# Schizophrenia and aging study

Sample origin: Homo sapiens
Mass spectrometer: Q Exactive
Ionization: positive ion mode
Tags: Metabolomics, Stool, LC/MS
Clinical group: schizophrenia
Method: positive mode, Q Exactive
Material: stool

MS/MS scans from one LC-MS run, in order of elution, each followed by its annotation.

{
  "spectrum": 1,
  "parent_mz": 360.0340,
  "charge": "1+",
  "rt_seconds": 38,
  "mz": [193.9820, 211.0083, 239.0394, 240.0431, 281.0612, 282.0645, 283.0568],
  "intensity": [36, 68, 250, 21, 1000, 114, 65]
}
Neutral formula C8H15N7O2S3 ([M+Na]+); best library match famotidine, SMILES NC(N)=Nc1nc(CSCCC(N)=NS(N)(=O)=O)cs1.
Annotated peaks: 193.9820 C5H5N3NaS2+ (C3H10N4O2S lost) | 211.0083 C5H8N4NaS2+ (C3H7N3O2S lost) | 239.0394 C7H12N4NaS2+ (CH3N3O2S lost) | 281.0612 C8H14N6NaS2+ (HNO2S lost)

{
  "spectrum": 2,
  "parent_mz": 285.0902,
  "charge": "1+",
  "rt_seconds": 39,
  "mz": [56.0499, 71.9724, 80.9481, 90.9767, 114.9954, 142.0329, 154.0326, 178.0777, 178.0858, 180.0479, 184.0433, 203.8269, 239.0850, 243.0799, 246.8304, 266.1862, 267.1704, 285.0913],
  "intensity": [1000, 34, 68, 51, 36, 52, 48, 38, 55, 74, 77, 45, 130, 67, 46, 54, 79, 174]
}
C12H17N2O4S+; most likely C12H16N2O4S as [M+H]+. No structure assigned.
Possible structures for C12H16N2O4S [M+H]+ (probability): CC(=O)Nc1ccc(O)c(SCCC(N)C(=O)O)c1 (in silico) 22% | not listed 78%
Annotated peaks: 56.0499 C3H6N+ | 142.0329 C6H8NOS+ (C6H9NO3 lost) | 154.0326 C7H8NOS+ (C5H9NO3 lost) | 178.0858 C10H12NO2+ (C2H5NO2S lost) | 180.0479 C9H10NOS+ (C3H7NO3 lost) | 184.0433 C8H10NO2S+ (C4H7NO2 lost) | 239.0850 C11H15N2O2S+ (CH2O2 lost) | 243.0799 C10H15N2O3S+ (C2H2O lost) | 285.0913 C12H17N2O4S+ (precursor)

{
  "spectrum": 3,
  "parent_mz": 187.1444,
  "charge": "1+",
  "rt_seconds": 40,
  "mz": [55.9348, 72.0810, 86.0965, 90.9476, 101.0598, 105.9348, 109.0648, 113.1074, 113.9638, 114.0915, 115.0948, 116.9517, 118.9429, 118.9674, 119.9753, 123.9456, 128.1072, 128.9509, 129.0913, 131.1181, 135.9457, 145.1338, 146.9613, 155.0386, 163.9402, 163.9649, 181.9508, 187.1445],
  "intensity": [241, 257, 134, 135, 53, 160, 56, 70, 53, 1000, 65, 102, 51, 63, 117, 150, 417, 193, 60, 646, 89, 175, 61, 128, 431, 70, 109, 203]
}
C9H19N2O2+; most likely C9H18N2O2 as [M+H]+. No structure assigned.
Possible structures for C9H18N2O2 [M+H]+ (probability): N-(4-acetamidobutyl)propanamide, CCC(=O)NCCCCNC(C)=O (in silico) 21% | not listed 79%
Annotated peaks: 72.0810 C4H10N+ (C5H9NO2 lost) | 86.0965 C5H12N+ (C4H7NO2 lost) | 101.0598 C5H9O2+ (C4H10N2 lost) | 109.0648 C7H9O+ (C2H10N2O lost) | 113.1074 C6H13N2+ (C3H6O2 lost) | 114.0915 C6H12NO+ (C3H7NO lost) | 128.1072 C7H14NO+ (C2H5NO lost) | 129.0913 C7H13O2+ (C2H6N2 lost) | 131.1181 C6H15N2O+ (C3H4O lost) | 145.1338 C7H17N2O+ (C2H2O lost) | 187.1445 C9H19N2O2+ (precursor)

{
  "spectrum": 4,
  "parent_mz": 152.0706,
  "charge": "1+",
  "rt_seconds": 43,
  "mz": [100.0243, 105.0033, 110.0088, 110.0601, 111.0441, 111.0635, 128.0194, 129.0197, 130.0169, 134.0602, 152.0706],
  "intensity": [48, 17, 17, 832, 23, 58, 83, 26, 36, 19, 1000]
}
C8H9NO2, seen as [M+H]+; assigned to Acetaminophen, CC(=O)Nc1ccc(O)cc1.
Possible structures for C8H9NO2 [M+H]+ (probability): Acetaminophen, CC(=O)Nc1ccc(O)cc1 95% | not listed 5%
Annotated peaks: 110.0601 C6H8NO+ (C2H2O lost) | 152.0706 C8H10NO2+ (precursor)

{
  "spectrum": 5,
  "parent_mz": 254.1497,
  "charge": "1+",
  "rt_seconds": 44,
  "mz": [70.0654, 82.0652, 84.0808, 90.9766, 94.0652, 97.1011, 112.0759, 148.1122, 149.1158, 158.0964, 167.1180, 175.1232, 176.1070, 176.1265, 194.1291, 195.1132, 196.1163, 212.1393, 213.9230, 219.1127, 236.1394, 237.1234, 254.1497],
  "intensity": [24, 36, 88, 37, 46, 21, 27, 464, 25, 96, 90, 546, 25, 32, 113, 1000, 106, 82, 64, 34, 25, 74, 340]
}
Tentative composition C12H20N3O3+.
Annotated peaks: 84.0808 C5H10N+ (C7H10N2O3 lost) | 94.0652 C6H8N+ (C6H12N2O3 lost) | 148.1122 C10H14N+ (C2H6N2O3 lost) | 158.0964 C11H12N+ (CH8N2O3 lost) | 167.1180 C9H15N2O+ (C3H5NO2 lost) | 175.1232 C11H15N2+ (CH5NO3 lost) | 194.1291 C10H16N3O+ (C2H4O2 lost) | 195.1132 C10H15N2O2+ (C2H5NO lost) | 212.1393 C10H18N3O2+ (C2H2O lost) | 237.1234 C12H17N2O3+ (NH3 lost) | 254.1497 C12H20N3O3+ (precursor)

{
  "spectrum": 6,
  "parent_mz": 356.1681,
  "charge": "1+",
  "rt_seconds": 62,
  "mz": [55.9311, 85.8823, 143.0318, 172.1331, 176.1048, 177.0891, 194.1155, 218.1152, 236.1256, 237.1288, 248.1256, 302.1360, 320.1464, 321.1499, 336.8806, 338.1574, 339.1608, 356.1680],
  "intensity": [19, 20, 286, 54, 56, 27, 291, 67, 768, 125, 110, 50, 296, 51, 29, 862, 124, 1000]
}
C15H27NNaO7+; most likely C15H27NO7 as [M+Na]+. No structure assigned.
Annotated peaks: 143.0318 C4H8NaO4+ | 172.1331 C9H18NO2+ (C6H9NaO5 lost) | 176.1048 C9H15NNaO+ (C6H12O6 lost) | 194.1155 C9H17NNaO2+ (C6H10O5 lost) | 218.1152 C11H17NNaO2+ (C4H10O5 lost) | 236.1256 C11H19NNaO3+ (C4H8O4 lost) | 248.1256 C12H19NNaO3+ (C3H8O4 lost) | 338.1574 C15H25NNaO6+ (H2O lost) | 356.1680 C15H27NNaO7+ (precursor)

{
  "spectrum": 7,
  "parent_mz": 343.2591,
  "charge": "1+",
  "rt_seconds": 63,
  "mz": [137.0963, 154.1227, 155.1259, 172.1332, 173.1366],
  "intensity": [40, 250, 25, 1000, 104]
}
Composition C18H35N2O4+; not identified further. Likely class: Carboxylic acids and derivatives.
Annotated peaks: 154.1227 C9H16NO+ (C9H19NO3 lost) | 172.1332 C9H18NO2+ (C9H17NO2 lost)

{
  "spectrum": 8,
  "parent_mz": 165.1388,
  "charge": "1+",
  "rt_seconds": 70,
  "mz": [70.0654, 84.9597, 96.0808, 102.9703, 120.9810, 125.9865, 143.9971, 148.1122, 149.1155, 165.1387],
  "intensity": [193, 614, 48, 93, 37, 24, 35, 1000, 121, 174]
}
Composition C10H17N2+; not identified further.
Possible structures for C10H16N2 [M+H]+ (probability): 2-(1-methylpyrrol-2-yl)piperidine, Cn1cccc1C1CCCCN1 14% | not listed 86%
Annotated peaks: 70.0654 C4H8N+ (C6H9N lost) | 96.0808 C6H10N+ (C4H7N lost) | 148.1122 C10H14N+ (NH3 lost) | 165.1387 C10H17N2+ (precursor)

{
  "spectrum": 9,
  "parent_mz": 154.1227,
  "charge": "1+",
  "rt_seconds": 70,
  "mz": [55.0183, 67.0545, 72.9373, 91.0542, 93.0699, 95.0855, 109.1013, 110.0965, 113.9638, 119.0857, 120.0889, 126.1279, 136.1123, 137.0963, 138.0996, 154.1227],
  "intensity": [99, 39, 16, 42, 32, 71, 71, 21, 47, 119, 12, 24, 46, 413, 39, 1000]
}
Composition C9H16NO+; not identified further.
Annotated peaks: 55.0183 C3H3O+ (C6H13N lost) | 67.0545 C5H7+ (C4H9NO lost) | 91.0542 C7H7+ (C2H9NO lost) | 93.0699 C7H9+ (C2H7NO lost) | 95.0855 C7H11+ (C2H5NO lost) | 109.1013 C8H13+ (CH3NO lost) | 110.0965 C7H12N+ (C2H4O lost) | 119.0857 C9H11+ (H2O + NH3 lost) | 126.1279 C8H16N+ (CO lost) | 136.1123 C9H14N+ (H2O lost) | 137.0963 C9H13O+ (NH3 lost) | 154.1227 C9H16NO+ (precursor)

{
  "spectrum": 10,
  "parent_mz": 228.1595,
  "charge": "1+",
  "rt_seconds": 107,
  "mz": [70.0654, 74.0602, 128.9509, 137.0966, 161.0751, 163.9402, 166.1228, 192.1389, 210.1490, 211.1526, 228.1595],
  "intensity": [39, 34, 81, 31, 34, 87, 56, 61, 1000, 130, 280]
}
C12H22NO3+; most likely C12H21NO3 as [M+H]+. No structure assigned.
Annotated peaks: 166.1228 C10H16NO+ (C2H6O2 lost) | 192.1389 C12H18NO+ (2 H2O lost) | 210.1490 C12H20NO2+ (H2O lost) | 228.1595 C12H22NO3+ (precursor)

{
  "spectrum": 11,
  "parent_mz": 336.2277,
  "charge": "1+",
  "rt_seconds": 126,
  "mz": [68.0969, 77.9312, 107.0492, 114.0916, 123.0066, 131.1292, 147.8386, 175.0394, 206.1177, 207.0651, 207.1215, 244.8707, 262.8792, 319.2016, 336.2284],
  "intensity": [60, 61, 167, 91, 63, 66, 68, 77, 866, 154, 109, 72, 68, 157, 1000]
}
C18H30N3O3+; most likely C18H29N3O3 as [M+H]+. No structure assigned. Likely class: Phenols.
Possible structures for C18H29N3O3 [M+H]+ (probability): CC(=O)NCCCCNCCCNC(=O)CCc1ccc(O)cc1 (in silico) 22% | not listed 78%
Annotated peaks: 107.0492 C7H7O+ | 114.0916 C6H12NO+ | 175.0394 C10H7O3+ (C8H23N3 lost) | 206.1177 C12H16NO2+ (C6H14N2O lost) | 319.2016 C18H27N2O3+ (NH3 lost) | 336.2284 C18H30N3O3+ (precursor)

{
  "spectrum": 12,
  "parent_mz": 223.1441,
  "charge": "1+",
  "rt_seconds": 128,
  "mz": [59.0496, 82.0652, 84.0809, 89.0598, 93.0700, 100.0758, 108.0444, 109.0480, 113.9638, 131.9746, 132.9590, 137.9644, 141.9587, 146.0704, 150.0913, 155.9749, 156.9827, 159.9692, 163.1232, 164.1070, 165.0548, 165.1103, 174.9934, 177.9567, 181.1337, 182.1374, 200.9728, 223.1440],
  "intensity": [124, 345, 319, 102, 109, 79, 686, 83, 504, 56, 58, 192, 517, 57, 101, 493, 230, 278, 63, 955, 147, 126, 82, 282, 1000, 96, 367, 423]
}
Composition C12H19N2O2+; not identified further.
Annotated peaks: 59.0496 C3H7O+ (C9H12N2O lost) | 82.0652 C5H8N+ (C7H11NO2 lost) | 84.0809 C5H10N+ (C7H9NO2 lost) | 93.0700 C7H9+ (C5H10N2O2 lost) | 100.0758 C5H10NO+ (C7H9NO lost) | 108.0444 C6H6NO+ (C6H13NO lost) | 150.0913 C9H12NO+ (C3H7NO lost) | 163.1232 C10H15N2+ (C2H4O2 lost) | 164.1070 C10H14NO+ (C2H5NO lost) | 181.1337 C10H17N2O+ (C2H2O lost) | 223.1440 C12H19N2O2+ (precursor)

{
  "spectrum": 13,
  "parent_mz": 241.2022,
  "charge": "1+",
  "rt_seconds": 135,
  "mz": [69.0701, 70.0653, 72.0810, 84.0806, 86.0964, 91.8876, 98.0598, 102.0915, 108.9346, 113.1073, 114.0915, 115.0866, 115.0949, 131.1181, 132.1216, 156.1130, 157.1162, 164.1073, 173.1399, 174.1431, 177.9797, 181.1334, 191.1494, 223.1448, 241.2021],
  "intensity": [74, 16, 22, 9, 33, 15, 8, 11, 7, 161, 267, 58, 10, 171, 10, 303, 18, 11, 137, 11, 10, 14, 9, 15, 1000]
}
C12H25N4O+; most likely C12H24N4O as [M+H]+. No structure assigned.
Possible structures for C12H24N4O [M+H]+ (probability): CC(=O)NCCCCNC(N)=NCC=C(C)C 29% | CC(=O)NCCCCN(CC=C(C)C)C(=N)N 24% | not listed 47%
Annotated peaks: 69.0701 C5H9+ (C7H16N4O lost) | 70.0653 C4H8N+ (C8H17N3O lost) | 72.0810 C4H10N+ (C8H15N3O lost) | 86.0964 C5H12N+ (C7H13N3O lost) | 113.1073 C6H13N2+ (C6H12N2O lost) | 114.0915 C6H12NO+ (C6H13N3 lost) | 115.0866 C5H11N2O+ (C7H14N2 lost) | 131.1181 C6H15N2O+ (C6H10N2 lost) | 156.1130 C7H14N3O+ (C5H11N lost) | 173.1399 C7H17N4O+ (C5H8 lost) | 181.1334 C10H17N2O+ (C2H8N2 lost) | 241.2021 C12H25N4O+ (precursor)

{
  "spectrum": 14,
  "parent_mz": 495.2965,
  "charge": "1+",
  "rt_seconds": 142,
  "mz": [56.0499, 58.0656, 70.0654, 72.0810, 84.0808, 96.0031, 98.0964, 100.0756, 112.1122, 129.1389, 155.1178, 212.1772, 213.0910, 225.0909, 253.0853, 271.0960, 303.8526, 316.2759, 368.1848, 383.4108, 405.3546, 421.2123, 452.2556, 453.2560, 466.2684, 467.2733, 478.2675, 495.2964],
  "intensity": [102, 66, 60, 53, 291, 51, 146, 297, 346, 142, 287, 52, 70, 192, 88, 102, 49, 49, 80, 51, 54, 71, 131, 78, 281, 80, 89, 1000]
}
C28H39N4O4+; most likely C28H38N4O4 as [M+H]+. No structure assigned.
Possible structures for C28H38N4O4 [M+H]+ (probability): O=C1CC2NCCCNCCCCN(CCCN1)C(=O)CCc1ccc(O)c(c1)Oc1ccc2cc1 (in silico) 17% | O=C1CC2NCCCNCCCCN(CCCN1)C(=O)C(Cc1ccc(O)cc1)c1cc2ccc1O (in silico) 3% | not listed 80%
Annotated peaks: 56.0499 C3H6N+ | 58.0656 C3H8N+ | 70.0654 C4H8N+ | 72.0810 C4H10N+ | 84.0808 C5H10N+ | 98.0964 C6H12N+ | 100.0756 C5H10NO+ | 112.1122 C7H14N+ | 129.1389 C7H17N2+ | 155.1178 C8H15N2O+ | 213.0910 C14H13O2+ | 225.0909 C15H13O2+ | 253.0853 C16H13O3+ | 271.0960 C16H15O4+ | 421.2123 C25H29N2O4+ (C3H10N2 lost) | 452.2556 C26H34N3O4+ (C2H5N lost) | 495.2964 C28H39N4O4+ (precursor)

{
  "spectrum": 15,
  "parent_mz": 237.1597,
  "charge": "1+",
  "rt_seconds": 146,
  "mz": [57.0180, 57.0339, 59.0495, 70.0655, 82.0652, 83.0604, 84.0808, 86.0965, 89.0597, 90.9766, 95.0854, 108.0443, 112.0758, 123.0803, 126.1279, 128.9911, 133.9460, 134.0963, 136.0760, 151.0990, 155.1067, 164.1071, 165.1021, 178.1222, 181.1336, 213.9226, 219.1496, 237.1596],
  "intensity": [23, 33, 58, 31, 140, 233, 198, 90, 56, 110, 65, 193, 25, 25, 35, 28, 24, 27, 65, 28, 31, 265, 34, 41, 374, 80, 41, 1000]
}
Composition C13H21N2O2+; not identified further.
Annotated peaks: 57.0339 C3H5O+ (C10H16N2O lost) | 59.0495 C3H7O+ (C10H14N2O lost) | 70.0655 C4H8N+ (C9H13NO2 lost) | 82.0652 C5H8N+ (C8H13NO2 lost) | 83.0604 C4H7N2+ (C9H14O2 lost) | 84.0808 C5H10N+ (C8H11NO2 lost) | 86.0965 C5H12N+ (C8H9NO2 lost) | 95.0854 C7H11+ (C6H10N2O2 lost) | 108.0443 C6H6NO+ (C7H15NO lost) | 112.0758 C6H10NO+ (C7H11NO lost) | 123.0803 C8H11O+ (C5H10N2O lost) | 126.1279 C8H16N+ (C5H5NO2 lost) | 134.0963 C9H12N+ (C4H9NO2 lost) | 136.0760 C8H10NO+ (C5H11NO lost) | 155.1067 C9H15O2+ (C4H6N2 lost) | 164.1071 C10H14NO+ (C3H7NO lost) | 165.1021 C9H13N2O+ (C4H8O lost) | 178.1222 C11H16NO+ (C2H5NO lost) | 181.1336 C10H17N2O+ (C3H4O lost) | 219.1496 C13H19N2O+ (H2O lost) | 237.1596 C13H21N2O2+ (precursor)

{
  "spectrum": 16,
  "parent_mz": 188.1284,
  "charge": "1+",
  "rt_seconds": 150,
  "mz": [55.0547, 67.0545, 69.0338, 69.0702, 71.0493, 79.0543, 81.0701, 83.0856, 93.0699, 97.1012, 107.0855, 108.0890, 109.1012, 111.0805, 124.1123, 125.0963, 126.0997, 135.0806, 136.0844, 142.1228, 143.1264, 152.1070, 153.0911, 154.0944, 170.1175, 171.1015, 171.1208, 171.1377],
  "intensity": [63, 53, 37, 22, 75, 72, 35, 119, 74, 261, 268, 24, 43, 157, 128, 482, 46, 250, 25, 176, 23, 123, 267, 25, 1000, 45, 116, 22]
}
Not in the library, but it fragments like Azelaic acid (O=C(O)CCCCCCCC(=O)O) offset by -0.9840 = +HN -O. Formula C9H17NO3, [M+H]+. Treat the relationship as a lead only.
Annotated peaks: 55.0547 C4H7+ (C5H11NO3 lost) | 67.0545 C5H7+ (C4H11NO3 lost) | 69.0702 C5H9+ (C4H9NO3 lost) | 79.0543 C6H7+ (C3H11NO3 lost) | 81.0701 C6H9+ (C3H9NO3 lost) | 83.0856 C6H11+ (C3H7NO3 lost) | 93.0699 C7H9+ (C2H9NO3 lost) | 97.1012 C7H13+ (C2H5NO3 lost) | 107.0855 C8H11+ (CH7NO3 lost) | 109.1012 C8H13+ (CH5NO3 lost) | 124.1123 C8H14N+ (CH2O2 + H2O lost) | 125.0963 C8H13O+ (CH5NO2 lost) | 135.0806 C9H11O+ (2 H2O + NH3 lost) | 142.1228 C8H16NO+ (CH2O2 lost) | 152.1070 C9H14NO+ (2 H2O lost) | 153.0911 C9H13O2+ (H2O + NH3 lost) | 170.1175 C9H16NO2+ (H2O lost) | 171.1015 C9H15O3+ (NH3 lost)

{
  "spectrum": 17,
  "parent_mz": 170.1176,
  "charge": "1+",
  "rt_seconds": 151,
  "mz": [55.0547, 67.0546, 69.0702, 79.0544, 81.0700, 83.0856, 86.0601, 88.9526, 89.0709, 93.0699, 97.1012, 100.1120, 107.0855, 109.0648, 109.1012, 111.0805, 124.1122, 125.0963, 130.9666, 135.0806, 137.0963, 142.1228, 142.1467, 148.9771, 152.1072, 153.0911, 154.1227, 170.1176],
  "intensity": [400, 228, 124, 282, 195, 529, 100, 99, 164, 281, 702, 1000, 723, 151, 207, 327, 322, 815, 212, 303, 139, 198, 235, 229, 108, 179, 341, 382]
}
Level 3: related to the [M+H-H2O]+ ion of Azelaic acid, O=C(O)CCCCCCCC(=O)O, with +HN -O (-0.9840 Da). Ion formula C9H16NO2+. Treat the relationship as a lead only. Possibly an in-source product of 16.
Annotated peaks: 55.0547 C4H7+ (C5H9NO2 lost) | 67.0546 C5H7+ (C4H9NO2 lost) | 69.0702 C5H9+ (C4H7NO2 lost) | 79.0544 C6H7+ (C3H9NO2 lost) | 81.0700 C6H9+ (C3H7NO2 lost) | 83.0856 C6H11+ (C3H5NO2 lost) | 93.0699 C7H9+ (C2H7NO2 lost) | 97.1012 C7H13+ (C2H3NO2 lost) | 100.1120 C6H14N+ (C3H2O2 lost) | 107.0855 C8H11+ (CH5NO2 lost) | 109.0648 C7H9O+ (C2H7NO lost) | 111.0805 C7H11O+ (C2H5NO lost) | 124.1122 C8H14N+ (CH2O2 lost) | 125.0963 C8H13O+ (CH3NO lost) | 135.0806 C9H11O+ (H2O + NH3 lost) | 152.1072 C9H14NO+ (H2O lost) | 153.0911 C9H13O2+ (NH3 lost) | 170.1176 C9H16NO2+ (precursor)

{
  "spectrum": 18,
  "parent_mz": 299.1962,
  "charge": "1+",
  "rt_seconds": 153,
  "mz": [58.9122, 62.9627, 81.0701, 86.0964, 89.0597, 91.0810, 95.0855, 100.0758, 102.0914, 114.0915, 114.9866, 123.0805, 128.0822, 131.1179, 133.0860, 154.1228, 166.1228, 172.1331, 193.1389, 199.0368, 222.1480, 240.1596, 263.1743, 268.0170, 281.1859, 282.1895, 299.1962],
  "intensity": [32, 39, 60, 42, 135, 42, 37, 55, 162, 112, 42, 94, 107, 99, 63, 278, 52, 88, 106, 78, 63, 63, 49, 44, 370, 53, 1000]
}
Tentative composition C15H27N2O4+.
Annotated peaks: 81.0701 C6H9+ | 86.0964 C5H12N+ | 95.0855 C7H11+ | 100.0758 C5H10NO+ (C10H17NO3 lost) | 102.0914 C5H12NO+ (C10H15NO3 lost) | 114.0915 C6H12NO+ (C9H15NO3 lost) | 123.0805 C8H11O+ (C7H16N2O3 lost) | 131.1179 C6H15N2O+ (C9H12O3 lost) | 154.1228 C9H16NO+ (C6H11NO3 lost) | 166.1228 C10H16NO+ (C5H11NO3 lost) | 172.1331 C9H18NO2+ (C6H9NO2 lost) | 222.1480 C13H20NO2+ (C2H7NO2 lost) | 240.1596 C13H22NO3+ (C2H5NO lost) | 281.1859 C15H25N2O3+ (H2O lost) | 299.1962 C15H27N2O4+ (precursor)

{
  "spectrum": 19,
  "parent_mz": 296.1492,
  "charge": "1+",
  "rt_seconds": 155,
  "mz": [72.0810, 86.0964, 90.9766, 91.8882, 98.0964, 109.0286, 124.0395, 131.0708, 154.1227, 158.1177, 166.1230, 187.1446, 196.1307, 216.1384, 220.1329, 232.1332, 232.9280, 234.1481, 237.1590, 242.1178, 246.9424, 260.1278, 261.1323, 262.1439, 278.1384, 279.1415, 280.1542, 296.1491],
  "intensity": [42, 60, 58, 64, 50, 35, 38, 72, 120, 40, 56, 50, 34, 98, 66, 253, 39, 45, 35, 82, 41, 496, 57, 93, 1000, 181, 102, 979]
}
C15H22NO5+; most likely C15H21NO5 as [M+H]+. No structure assigned.
Annotated peaks: 72.0810 C4H10N+ | 86.0964 C5H12N+ | 98.0964 C6H12N+ (C9H10O5 lost) | 131.0708 C6H11O3+ (C9H11NO2 lost) | 154.1227 C9H16NO+ (C6H6O4 lost) | 158.1177 C8H16NO2+ (C7H6O3 lost) | 166.1230 C10H16NO+ (C5H6O4 lost) | 216.1384 C14H18NO+ (CH4O4 lost) | 220.1329 C13H18NO2+ (C2H4O3 lost) | 232.1332 C14H18NO2+ (CH2O2 + H2O lost) | 234.1481 C14H20NO2+ (CH2O3 lost) | 242.1178 C15H16NO2+ (3 H2O lost) | 260.1278 C15H18NO3+ (2 H2O lost) | 278.1384 C15H20NO4+ (H2O lost) | 296.1491 C15H22NO5+ (precursor)

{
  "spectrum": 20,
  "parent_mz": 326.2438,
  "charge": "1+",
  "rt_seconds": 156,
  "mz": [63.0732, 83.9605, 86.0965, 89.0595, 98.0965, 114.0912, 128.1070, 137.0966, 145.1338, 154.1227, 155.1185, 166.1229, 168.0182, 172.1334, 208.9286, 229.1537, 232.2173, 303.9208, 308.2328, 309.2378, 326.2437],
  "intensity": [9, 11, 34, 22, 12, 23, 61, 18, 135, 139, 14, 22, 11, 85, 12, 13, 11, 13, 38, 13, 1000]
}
Composition C17H32N3O3+; not identified further.
Annotated peaks: 86.0965 C5H12N+ | 98.0965 C6H12N+ | 114.0912 C6H12NO+ | 128.1070 C7H14NO+ (C10H18N2O2 lost) | 137.0966 C9H13O+ (C8H19N3O2 lost) | 145.1338 C7H17N2O+ (C10H15NO2 lost) | 154.1227 C9H16NO+ (C8H16N2O2 lost) | 155.1185 C8H15N2O+ (C9H17NO2 lost) | 166.1229 C10H16NO+ (C7H16N2O2 lost) | 172.1334 C9H18NO2+ (C8H14N2O lost) | 308.2328 C17H30N3O2+ (H2O lost) | 326.2437 C17H32N3O3+ (precursor)

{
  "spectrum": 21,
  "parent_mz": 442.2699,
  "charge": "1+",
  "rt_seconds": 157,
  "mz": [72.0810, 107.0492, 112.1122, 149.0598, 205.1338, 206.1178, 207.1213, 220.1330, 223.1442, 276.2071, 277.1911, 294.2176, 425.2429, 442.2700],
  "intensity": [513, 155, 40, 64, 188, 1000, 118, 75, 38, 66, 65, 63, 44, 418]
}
C25H36N3O4+; most likely C25H35N3O4 as [M+H]+. No structure assigned. Likely class: Phenols.
Possible structures for C25H35N3O4 [M+H]+ (probability): NCCCCN(CCCNC(=O)CCc1ccc(O)cc1)C(=O)CCc1ccc(O)cc1 (in silico) 17% | O=C(CCc1ccc(O)cc1)NCCCCNCCCNC(=O)CCc1ccc(O)cc1 (in silico) 3% | not listed 80%
Annotated peaks: 72.0810 C4H10N+ | 107.0492 C7H7O+ | 149.0598 C9H9O2+ | 205.1338 C12H17N2O+ | 206.1178 C12H16NO2+ | 220.1330 C13H18NO2+ | 276.2071 C16H26N3O+ (C9H10O3 lost) | 277.1911 C16H25N2O2+ (C9H11NO2 lost) | 294.2176 C16H28N3O2+ (C9H8O2 lost) | 425.2429 C25H33N2O4+ (NH3 lost) | 442.2700 C25H36N3O4+ (precursor)

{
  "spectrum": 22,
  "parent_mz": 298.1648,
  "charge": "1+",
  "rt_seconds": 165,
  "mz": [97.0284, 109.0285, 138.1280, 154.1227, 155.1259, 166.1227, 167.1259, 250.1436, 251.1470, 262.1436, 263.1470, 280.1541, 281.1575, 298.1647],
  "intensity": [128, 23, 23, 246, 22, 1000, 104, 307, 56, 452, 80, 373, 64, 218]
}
Composition C15H24NO5+; not identified further.
Annotated peaks: 97.0284 C5H5O2+ | 154.1227 C9H16NO+ (C6H8O4 lost) | 166.1227 C10H16NO+ (C5H8O4 lost) | 250.1436 C14H20NO3+ (CH4O2 lost) | 262.1436 C15H20NO3+ (2 H2O lost) | 280.1541 C15H22NO4+ (H2O lost) | 298.1647 C15H24NO5+ (precursor)
